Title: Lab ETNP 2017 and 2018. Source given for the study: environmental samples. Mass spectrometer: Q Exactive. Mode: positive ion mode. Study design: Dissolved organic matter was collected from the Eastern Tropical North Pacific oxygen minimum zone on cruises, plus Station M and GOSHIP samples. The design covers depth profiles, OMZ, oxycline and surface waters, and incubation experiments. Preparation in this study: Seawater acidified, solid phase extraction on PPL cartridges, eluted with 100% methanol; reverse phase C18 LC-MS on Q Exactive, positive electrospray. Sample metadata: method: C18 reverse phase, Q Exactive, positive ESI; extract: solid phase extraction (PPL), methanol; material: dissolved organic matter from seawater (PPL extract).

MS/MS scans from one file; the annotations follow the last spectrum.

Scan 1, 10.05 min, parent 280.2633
81.070 90 C6H9+
83.086 52 C6H11+
95.085 100 C7H11+
97.101 38 C7H13+
109.101 64 C8H13+
147.117 33 C11H15+
220.060 32
245.227 57 C18H29+ (loss of H2O + NH3)
263.237 51 C18H31O+ (loss of NH3)
280.263 65 C18H34NO+ precursor
Scan 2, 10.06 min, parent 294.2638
85.101 19 C6H13+
87.044 10 C4H7O2+
89.060 100
107.070 7 C4H11O3+
115.112 6 C7H15O+
133.086 28
147.117 4
151.097 76 C6H15O4+
173.154 5
277.239 25
Scan 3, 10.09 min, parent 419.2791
85.065 5 C5H9O+
95.085 5 C7H11+
97.101 4 C7H13+
109.101 5 C8H13+
163.112 4 C11H15O+
181.122 27 C11H17O2+
209.117 41 C12H17O3+
321.170 5 C18H25O5+ (loss of C7H14)
401.231 4
419.280 100 C25H39O5+ precursor

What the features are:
1 (280.2633): Composition C18H34NO+; not identified further. Class: Fatty Acyls. (p = 0.99)
2 (294.2638): Likely formula C15H32O4 ([M+NH4]+, ion C15H36NO4+). Class: Organooxygen compounds. (p = 0.97).
Candidates for C15H32O4 [M+NH4]+, with the chance of each: 2-[2-(2-nonoxyethoxy)ethoxy]ethanol, CCCCCCCCCOCCOCCOCCO (45%) | 2-[2-[2-(7-methyloctoxy)ethoxy]ethoxy]ethanol, CC(C)CCCCCCOCCOCCOCCO (4%) | other (51%)
3 (419.2791): Composition C25H39O5+; not identified further. (p = 1.00)
